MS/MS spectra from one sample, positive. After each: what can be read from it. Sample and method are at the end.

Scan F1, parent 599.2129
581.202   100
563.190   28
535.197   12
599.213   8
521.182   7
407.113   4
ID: Ion C31H35O12+, likely [M+H]+ of C31H34O12; structure open. Estimated probability 0.91. Eluted at 436 s.
Annotated peaks: 407.113: C23H19O7+ (C8H16O5 lost) | 521.182: C29H29O9+ (C2H6O3 lost) | 535.197: C30H31O9+ (CH2O2 + H2O lost) | 563.190: C31H31O10+ (2 H2O lost) | 581.202: C31H33O11+ (H2O lost) | 599.213: C31H35O12+ precursor

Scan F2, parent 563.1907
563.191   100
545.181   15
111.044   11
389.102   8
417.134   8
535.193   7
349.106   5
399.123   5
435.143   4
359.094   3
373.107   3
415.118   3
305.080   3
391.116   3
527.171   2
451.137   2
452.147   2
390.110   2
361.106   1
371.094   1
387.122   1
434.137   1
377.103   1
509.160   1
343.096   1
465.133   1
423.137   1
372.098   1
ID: Ion C31H31O10+, likely [M+H]+ of C31H30O10; structure open. Estimated probability 0.98. Eluted at 437 s.
Annotated peaks: 111.044: C6H7O2+ | 305.080: C19H13O4+ | 343.096: C22H15O4+ | 349.106: C21H17O5+ | 361.106: C22H17O5+ | 373.107: C23H17O5+ (C8H14O5 lost) | 377.103: C22H17O6+ (C9H14O4 lost) | 387.122: C24H19O5+ (C7H12O5 lost) | 389.102: C23H17O6+ (C8H14O4 lost) | 390.110: C23H18O6+• | 399.123: C25H19O5+ (C6H12O5 lost) | 415.118: C25H19O6+ (C6H12O4 lost) | 417.134: C25H21O6+ (C6H10O4 lost) | 435.143: C25H23O7+ (C6H8O3 lost) | 451.137: C25H23O8+ (C6H8O2 lost) | 452.147: C25H24O8+• | 465.133: C29H21O6+ (C2H10O4 lost) | 509.160: C31H25O7+ (3 H2O lost) | 527.171: C31H27O8+ (2 H2O lost) | 535.193: C30H31O9+ (CO lost) | 545.181: C31H29O9+ (H2O lost) | 563.191: C31H31O10+ precursor
Ranked candidates for C31H30O10 [M+H]+: Moromycin B, CC1OC2OC3C(C)OC(c4ccc5c(c4O)C(=O)c4ccc6c(c4C5=O)C(=O)CC(C)(O)C6)CC3OC2CC1=O (18%) | Grincamycin L, CC1OC(OC2CCC(c3ccc4c(c3O)C(=O)c3cc5c(c(O)c3C4=O)CC(C)(O)CC5=O)OC2C)C=CC1=O (13%) | other (69%)

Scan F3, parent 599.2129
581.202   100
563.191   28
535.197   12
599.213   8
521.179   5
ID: Ion C31H35O12+, likely [M+H]+ of C31H34O12; structure open. Estimated probability 0.91. Eluted at 439 s.
Annotated peaks: 521.179: C29H29O9+ (C2H6O3 lost) | 535.197: C30H31O9+ (CH2O2 + H2O lost) | 563.191: C31H31O10+ (2 H2O lost) | 581.202: C31H33O11+ (H2O lost) | 599.213: C31H35O12+ precursor

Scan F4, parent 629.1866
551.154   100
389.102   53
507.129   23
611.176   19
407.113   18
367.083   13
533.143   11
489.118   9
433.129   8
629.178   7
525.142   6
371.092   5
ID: Ion C31H33O14+, likely [M+H]+ of C31H32O14; structure open. Estimated probability 0.97. Eluted at 442 s.
Annotated peaks: 371.092: C23H15O5+ | 389.102: C23H17O6+ | 407.113: C23H19O7+ | 433.129: C25H21O7+ (C6H12O7 lost) | 507.129: C27H23O10+ (C4H10O4 lost) | 533.143: C29H25O10+ (C2H8O4 lost) | 551.154: C29H27O11+ (C2H6O3 lost) | 611.176: C31H31O13+ (H2O lost)
Ranked candidates for C31H32O14 [M+H]+: Vineomycin F, CC(=O)OC1OC2C(C)OC(c3ccc4c(c3O)C(=O)c3ccc(CC(C)(O)CC(=O)O)c(O)c3C4=O)CC2OC1CC(=O)O (23%) | other (77%)

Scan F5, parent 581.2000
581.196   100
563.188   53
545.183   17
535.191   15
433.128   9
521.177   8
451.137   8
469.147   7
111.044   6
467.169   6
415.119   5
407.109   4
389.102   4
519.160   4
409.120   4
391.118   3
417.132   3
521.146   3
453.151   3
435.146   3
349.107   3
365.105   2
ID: The ion is best explained as C27H28F2N8O3P+. Eluted at 442 s.

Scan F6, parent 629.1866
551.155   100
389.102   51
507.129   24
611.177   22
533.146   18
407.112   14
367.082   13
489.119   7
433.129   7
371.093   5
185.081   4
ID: Ion C31H33O14+, likely [M+H]+ of C31H32O14; structure open. Estimated probability 0.97. Eluted at 445 s.
Annotated peaks: 185.081: C9H13O4+ | 367.082: C20H15O7+ | 389.102: C23H17O6+ | 407.112: C23H19O7+ | 433.129: C25H21O7+ (C6H12O7 lost) | 507.129: C27H23O10+ (C4H10O4 lost) | 533.146: C29H25O10+ (C2H8O4 lost) | 551.155: C29H27O11+ (C2H6O3 lost) | 611.177: C31H31O13+ (H2O lost)
Ranked candidates for C31H32O14 [M+H]+: Vineomycin F, CC(=O)OC1OC2C(C)OC(c3ccc4c(c3O)C(=O)c3ccc(CC(C)(O)CC(=O)O)c(O)c3C4=O)CC2OC1CC(=O)O (23%) | other (77%)

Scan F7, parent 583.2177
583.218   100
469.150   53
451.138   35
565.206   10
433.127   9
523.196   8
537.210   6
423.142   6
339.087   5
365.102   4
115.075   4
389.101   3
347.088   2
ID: Ion C31H35O11+, likely [M+H]+ of C31H34O11; structure open. Estimated probability 0.93. Eluted at 464 s.
Annotated peaks: 115.075: C6H11O2+ | 339.087: C19H15O6+ | 365.102: C21H17O6+ | 389.101: C23H17O6+ (C8H18O5 lost) | 423.142: C24H23O7+ (C7H12O4 lost) | 433.127: C25H21O7+ (C6H14O4 lost) | 451.138: C25H23O8+ (C6H12O3 lost) | 469.150: C25H25O9+ (C6H10O2 lost) | 523.196: C29H31O9+ (C2H4O2 lost) | 537.210: C30H33O9+ (CH2O2 lost) | 565.206: C31H33O10+ (H2O lost) | 583.218: C31H35O11+ precursor

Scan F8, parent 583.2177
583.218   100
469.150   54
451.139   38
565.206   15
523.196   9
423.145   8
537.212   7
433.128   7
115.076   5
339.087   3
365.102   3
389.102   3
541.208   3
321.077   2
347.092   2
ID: The ion is C31H35O11+. Estimated probability 0.99. Eluted at 466 s.
Annotated peaks: 115.076: C6H11O2+ | 339.087: C19H15O6+ | 347.092: C21H15O5+ | 365.102: C21H17O6+ | 389.102: C23H17O6+ (C8H18O5 lost) | 423.145: C24H23O7+ (C7H12O4 lost) | 433.128: C25H21O7+ (C6H14O4 lost) | 451.139: C25H23O8+ (C6H12O3 lost) | 469.150: C25H25O9+ (C6H10O2 lost) | 523.196: C29H31O9+ (C2H4O2 lost) | 537.212: C30H33O9+ (CH2O2 lost) | 541.208: C29H33O10+ (C2H2O lost) | 565.206: C31H33O10+ (H2O lost) | 583.218: C31H35O11+ precursor

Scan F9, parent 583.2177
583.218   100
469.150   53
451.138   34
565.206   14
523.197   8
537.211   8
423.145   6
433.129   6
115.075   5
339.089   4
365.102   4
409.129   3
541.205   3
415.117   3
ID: Ion C31H35O11+, likely [M+H]+ of C31H34O11; structure open. Estimated probability 0.93. Eluted at 468 s.
Annotated peaks: 115.075: C6H11O2+ | 365.102: C21H17O6+ | 409.129: C23H21O7+ (C8H14O4 lost) | 423.145: C24H23O7+ (C7H12O4 lost) | 433.129: C25H21O7+ (C6H14O4 lost) | 451.138: C25H23O8+ (C6H12O3 lost) | 469.150: C25H25O9+ (C6H10O2 lost) | 523.197: C29H31O9+ (C2H4O2 lost) | 537.211: C30H33O9+ (CH2O2 lost) | 541.205: C29H33O10+ (C2H2O lost) | 565.206: C31H33O10+ (H2O lost) | 583.218: C31H35O11+ precursor

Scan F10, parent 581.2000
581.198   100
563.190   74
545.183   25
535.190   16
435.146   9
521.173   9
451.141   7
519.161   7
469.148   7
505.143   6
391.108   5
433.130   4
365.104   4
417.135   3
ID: Precursor ion composition C27H28F2N8O3P+; no structure assigned. Eluted at 469 s.
Annotated peaks: 521.173: C25H25FN7O3P+• | 535.190: C26H27FN7O3P+• | 581.198: C27H28F2N8O3P+ precursor

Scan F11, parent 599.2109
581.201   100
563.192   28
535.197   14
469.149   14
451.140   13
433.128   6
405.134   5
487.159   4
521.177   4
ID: Ion C31H35O12+, likely [M+H]+ of C31H34O12; structure open. Estimated probability 0.90. Eluted at 471 s.
Annotated peaks: 405.134: C24H21O6+ (C7H14O6 lost) | 433.128: C25H21O7+ (C6H14O5 lost) | 451.140: C25H23O8+ (C6H12O4 lost) | 469.149: C25H25O9+ (C6H10O3 lost) | 487.159: C25H27O10+ (C6H8O2 lost) | 535.197: C30H31O9+ (CH2O2 + H2O lost) | 563.192: C31H31O10+ (2 H2O lost) | 581.201: C31H33O11+ (H2O lost)

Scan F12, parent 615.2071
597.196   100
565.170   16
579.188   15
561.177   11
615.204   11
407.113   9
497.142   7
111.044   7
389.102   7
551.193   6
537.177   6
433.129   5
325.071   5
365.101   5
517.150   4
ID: Ion C31H35O13+, likely [M+H]+ of C31H34O13; structure open. Estimated probability 0.94. Eluted at 480 s.
Annotated peaks: 111.044: C6H7O2+ | 325.071: C18H13O6+ | 365.101: C21H17O6+ | 389.102: C23H17O6+ | 407.113: C23H19O7+ | 433.129: C25H21O7+ (C6H14O6 lost) | 497.142: C26H25O10+ (C5H10O3 lost) | 517.150: C29H25O9+ (C2H10O4 lost) | 537.177: C29H29O10+ (C2H6O3 lost) | 551.193: C30H31O10+ (CH2O2 + H2O lost) | 561.177: C31H29O10+ (3 H2O lost) | 565.170: C30H29O11+ (CH6O2 lost) | 579.188: C31H31O11+ (2 H2O lost) | 597.196: C31H33O12+ (H2O lost) | 615.204: C31H35O13+ precursor

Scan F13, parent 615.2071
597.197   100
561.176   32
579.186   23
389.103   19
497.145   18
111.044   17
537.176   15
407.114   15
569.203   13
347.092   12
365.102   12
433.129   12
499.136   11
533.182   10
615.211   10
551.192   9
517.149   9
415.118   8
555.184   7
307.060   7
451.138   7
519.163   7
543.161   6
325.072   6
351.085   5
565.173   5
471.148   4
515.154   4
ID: Ion C31H35O13+, likely [M+H]+ of C31H34O13; structure open. Estimated probability 0.95. Eluted at 482 s.
Annotated peaks: 111.044: C6H7O2+ | 307.060: C18H11O5+ | 347.092: C21H15O5+ | 351.085: C20H15O6+ | 365.102: C21H17O6+ | 389.103: C23H17O6+ | 433.129: C25H21O7+ (C6H14O6 lost) | 451.138: C25H23O8+ (C6H12O5 lost) | 471.148: C21H27O12+ (C10H8O lost) | 497.145: C26H25O10+ (C5H10O3 lost) | 499.136: C29H23O8+ (C2H12O5 lost) | 515.154: C26H27O11+ (C5H8O2 lost) | 517.149: C29H25O9+ (C2H10O4 lost) | 519.163: C29H27O9+ (C2H8O4 lost) | 533.182: C30H29O9+ (CH6O4 lost) | 537.176: C29H29O10+ (C2H6O3 lost) | 551.192: C30H31O10+ (CH2O2 + H2O lost) | 555.184: C29H31O11+ (C2H4O2 lost) | 561.176: C31H29O10+ (3 H2O lost) | 569.203: C30H33O11+ (CH2O2 lost) | 579.186: C31H31O11+ (2 H2O lost) | 597.197: C31H33O12+ (H2O lost) | 615.211: C31H35O13+ precursor

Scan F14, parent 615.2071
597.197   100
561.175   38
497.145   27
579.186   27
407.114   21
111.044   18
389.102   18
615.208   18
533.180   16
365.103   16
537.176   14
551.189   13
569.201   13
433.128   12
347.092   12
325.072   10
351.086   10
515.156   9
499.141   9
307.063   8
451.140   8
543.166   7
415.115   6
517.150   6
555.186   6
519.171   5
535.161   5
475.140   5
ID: Ion C31H35O13+, likely [M+H]+ of C31H34O13; structure open. Estimated probability 0.95. Eluted at 483 s.
Annotated peaks: 111.044: C6H7O2+ | 347.092: C21H15O5+ | 351.086: C20H15O6+ | 365.103: C21H17O6+ | 389.102: C23H17O6+ | 407.114: C23H19O7+ | 433.128: C25H21O7+ (C6H14O6 lost) | 497.145: C26H25O10+ (C5H10O3 lost) | 515.156: C26H27O11+ (C5H8O2 lost) | 517.150: C29H25O9+ (C2H10O4 lost) | 533.180: C30H29O9+ (CH6O4 lost) | 535.161: C29H27O10+ (C2H8O3 lost) | 537.176: C29H29O10+ (C2H6O3 lost) | 543.166: C31H27O9+ (H8O4 lost) | 551.189: C30H31O10+ (CH2O2 + H2O lost) | 555.186: C29H31O11+ (C2H4O2 lost) | 561.175: C31H29O10+ (3 H2O lost) | 569.201: C30H33O11+ (CH2O2 lost) | 579.186: C31H31O11+ (2 H2O lost) | 597.197: C31H33O12+ (H2O lost) | 615.208: C31H35O13+ precursor

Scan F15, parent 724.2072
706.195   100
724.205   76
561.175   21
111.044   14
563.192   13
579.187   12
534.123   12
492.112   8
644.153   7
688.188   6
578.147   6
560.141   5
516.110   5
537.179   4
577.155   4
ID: Ion C33H39FNO14S+; neutral C33H38FNO14S, RDBE 15; structure open. Eluted at 491 s.
Annotated peaks: 111.044: C6H7O2+ | 688.188: C33H35FNO12S+ (2 H2O lost) | 706.195: C33H37FNO13S+ (H2O lost) | 724.205: C33H39FNO14S+ precursor

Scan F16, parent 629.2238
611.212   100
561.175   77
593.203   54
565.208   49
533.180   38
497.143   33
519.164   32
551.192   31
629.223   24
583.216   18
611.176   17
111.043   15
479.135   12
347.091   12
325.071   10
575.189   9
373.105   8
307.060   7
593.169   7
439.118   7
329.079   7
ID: Ion C32H37O13+, likely [M+H]+ of C32H36O13; structure open. Estimated probability 0.95. Eluted at 497 s.
Annotated peaks: 111.043: C6H7O2+ | 307.060: C18H11O5+ | 325.071: C18H13O6+ | 347.091: C21H15O5+ | 479.135: C26H23O9+ (C6H14O4 lost) | 497.143: C26H25O10+ (C6H12O3 lost) | 519.164: C29H27O9+ (C3H10O4 lost) | 533.180: C30H29O9+ (C2H8O4 lost) | 551.192: C30H31O10+ (C2H6O3 lost) | 561.175: C31H29O10+ (CH8O3 lost) | 565.208: C31H33O10+ (CH2O2 + H2O lost) | 575.189: C32H31O10+ (3 H2O lost) | 583.216: C31H35O11+ (CH2O2 lost) | 593.203: C32H33O11+ (2 H2O lost) | 611.212: C32H35O12+ (H2O lost) | 629.223: C32H37O13+ precursor

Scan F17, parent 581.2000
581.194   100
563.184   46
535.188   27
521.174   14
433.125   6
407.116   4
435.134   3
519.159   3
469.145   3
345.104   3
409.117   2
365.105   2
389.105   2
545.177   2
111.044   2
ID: Ion C30H27FN8O2P+; neutral C30H26FN8O2P, RDBE 22; structure open. Eluted at 498 s.
Annotated peaks: 535.188: C29H26N7O2P+• | 581.194: C30H27FN8O2P+ precursor

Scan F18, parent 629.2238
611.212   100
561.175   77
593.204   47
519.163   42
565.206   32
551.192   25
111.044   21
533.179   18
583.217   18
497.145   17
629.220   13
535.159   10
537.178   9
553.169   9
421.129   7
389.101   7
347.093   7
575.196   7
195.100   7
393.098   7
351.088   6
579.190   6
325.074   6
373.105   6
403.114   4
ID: Ion C32H37O13+, likely [M+H]+ of C32H36O13; structure open. Estimated probability 0.95. Eluted at 500 s.
Annotated peaks: 111.044: C6H7O2+ | 373.105: C23H17O5+ | 389.101: C23H17O6+ | 393.098: C22H17O7+ | 421.129: C24H21O7+ | 497.145: C26H25O10+ (C6H12O3 lost) | 519.163: C29H27O9+ (C3H10O4 lost) | 533.179: C30H29O9+ (C2H8O4 lost) | 535.159: C29H27O10+ (C3H10O3 lost) | 551.192: C30H31O10+ (C2H6O3 lost) | 553.169: C29H29O11+ (C3H8O2 lost) | 561.175: C31H29O10+ (CH8O3 lost) | 565.206: C31H33O10+ (CH2O2 + H2O lost) | 583.217: C31H35O11+ (CH2O2 lost) | 611.212: C32H35O12+ (H2O lost) | 629.220: C32H37O13+ precursor

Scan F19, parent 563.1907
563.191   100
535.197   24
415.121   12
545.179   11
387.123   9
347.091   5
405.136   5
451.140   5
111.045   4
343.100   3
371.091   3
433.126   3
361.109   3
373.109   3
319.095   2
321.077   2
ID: The ion is C31H31O10+. Estimated probability 0.97. Eluted at 506 s.
Annotated peaks: 111.045: C6H7O2+ | 319.095: C20H15O4+ | 321.077: C19H13O5+ | 347.091: C21H15O5+ | 371.091: C23H15O5+ (C8H16O5 lost) | 387.123: C24H19O5+ (C7H12O5 lost) | 451.140: C25H23O8+ (C6H8O2 lost) | 535.197: C30H31O9+ (CO lost) | 545.179: C31H29O9+ (H2O lost) | 563.191: C31H31O10+ precursor
Ranked candidates for C31H30O10 [M+H]+: Moromycin B, CC1OC2OC3C(C)OC(c4ccc5c(c4O)C(=O)c4ccc6c(c4C5=O)C(=O)CC(C)(O)C6)CC3OC2CC1=O (16%) | Grincamycin L, CC1OC(OC2CCC(c3ccc4c(c3O)C(=O)c3cc5c(c(O)c3C4=O)CC(C)(O)CC5=O)OC2C)C=CC1=O (11%) | other (73%)

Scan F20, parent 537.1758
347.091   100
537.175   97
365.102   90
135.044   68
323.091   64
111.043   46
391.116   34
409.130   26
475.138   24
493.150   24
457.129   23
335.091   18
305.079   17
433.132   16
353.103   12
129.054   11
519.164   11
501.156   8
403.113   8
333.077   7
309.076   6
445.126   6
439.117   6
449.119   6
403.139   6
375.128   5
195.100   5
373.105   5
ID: The ion is C29H29O10+. Estimated probability 1.00. Eluted at 526 s.
Annotated peaks: 111.043: C6H7O2+ | 129.054: C6H9O3+ | 135.044: C8H7O2+ | 305.079: C19H13O4+ | 309.076: C18H13O5+ | 323.091: C19H15O5+ | 335.091: C20H15O5+ | 347.091: C21H15O5+ (C8H14O5 lost) | 353.103: C20H17O6+ (C9H12O4 lost) | 365.102: C21H17O6+ (C8H12O4 lost) | 373.105: C23H17O5+ (C6H12O5 lost) | 391.116: C23H19O6+ (C6H10O4 lost) | 403.139: C21H23O8+ (C8H6O2 lost) | 439.117: C27H19O6+ (C2H10O4 lost) | 445.126: C26H21O7+ (C3H8O3 lost) | 457.129: C27H21O7+ (C2H8O3 lost) | 475.138: C27H23O8+ (C2H6O2 lost) | 493.150: C27H25O9+ (C2H4O lost) | 519.164: C29H27O9+ (H2O lost) | 537.175: C29H29O10+ precursor

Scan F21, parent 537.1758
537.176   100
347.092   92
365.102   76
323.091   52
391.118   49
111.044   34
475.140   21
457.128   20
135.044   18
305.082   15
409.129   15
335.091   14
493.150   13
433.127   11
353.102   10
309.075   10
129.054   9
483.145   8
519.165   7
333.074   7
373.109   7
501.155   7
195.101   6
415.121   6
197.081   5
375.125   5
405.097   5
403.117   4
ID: The ion is C29H29O10+. Estimated probability 1.00. Eluted at 528 s.
Annotated peaks: 111.044: C6H7O2+ | 129.054: C6H9O3+ | 135.044: C8H7O2+ | 195.101: C11H15O3+ | 197.081: C10H13O4+ | 309.075: C18H13O5+ | 323.091: C19H15O5+ | 333.074: C20H13O5+ | 335.091: C20H15O5+ | 347.092: C21H15O5+ (C8H14O5 lost) | 353.102: C20H17O6+ (C9H12O4 lost) | 365.102: C21H17O6+ (C8H12O4 lost) | 391.118: C23H19O6+ (C6H10O4 lost) | 403.117: C24H19O6+ (C5H10O4 lost) | 405.097: C23H17O7+ (C6H12O3 lost) | 409.129: C23H21O7+ (C6H8O3 lost) | 433.127: C25H21O7+ (C4H8O3 lost) | 457.128: C27H21O7+ (C2H8O3 lost) | 475.140: C27H23O8+ (C2H6O2 lost) | 483.145: C29H23O7+ (3 H2O lost) | 493.150: C27H25O9+ (C2H4O lost) | 501.155: C29H25O8+ (2 H2O lost) | 519.165: C29H27O9+ (H2O lost) | 537.176: C29H29O10+ precursor

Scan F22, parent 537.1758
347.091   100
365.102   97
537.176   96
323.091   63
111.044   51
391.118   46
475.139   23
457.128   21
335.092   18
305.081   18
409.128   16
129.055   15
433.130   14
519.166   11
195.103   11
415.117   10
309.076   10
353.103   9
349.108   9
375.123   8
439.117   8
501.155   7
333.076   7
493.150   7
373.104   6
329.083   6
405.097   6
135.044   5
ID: The ion is C29H29O10+. Estimated probability 1.00. Eluted at 529 s.
Annotated peaks: 111.044: C6H7O2+ | 129.055: C6H9O3+ | 135.044: C8H7O2+ | 305.081: C19H13O4+ | 309.076: C18H13O5+ | 323.091: C19H15O5+ | 333.076: C20H13O5+ | 335.092: C20H15O5+ | 347.091: C21H15O5+ (C8H14O5 lost) | 349.108: C21H17O5+ (C8H12O5 lost) | 365.102: C21H17O6+ (C8H12O4 lost) | 375.123: C23H19O5+ (C6H10O5 lost) | 391.118: C23H19O6+ (C6H10O4 lost) | 405.097: C23H17O7+ (C6H12O3 lost) | 409.128: C23H21O7+ (C6H8O3 lost) | 415.117: C25H19O6+ (C4H10O4 lost) | 433.130: C25H21O7+ (C4H8O3 lost) | 439.117: C27H19O6+ (C2H10O4 lost) | 457.128: C27H21O7+ (C2H8O3 lost) | 475.139: C27H23O8+ (C2H6O2 lost) | 493.150: C27H25O9+ (C2H4O lost) | 501.155: C29H25O8+ (2 H2O lost) | 519.166: C29H27O9+ (H2O lost) | 537.176: C29H29O10+ precursor

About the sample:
Organism or sample type: Streptomyces sp. MBT84
Mass spectrometer: Shimadzu 9030 QTOF mass spectrometer
Preparation in this study: Agar extracted with ethyl acetate, dissolved in MeOH; Shimadzu Nexera UPLC with HSS C18 column, 0.1% formic acid water/acetonitrile gradient, Shimadzu 9030 QTOF, ESI positive, data-dependent MS/MS.
Sample: time: 5 days; material: agar culture extract; treatment: catechol; dose: 100 µM; medium: minimal medium agar with 1% glycerol, 0.5% mannitol, 25 mM TES
Title: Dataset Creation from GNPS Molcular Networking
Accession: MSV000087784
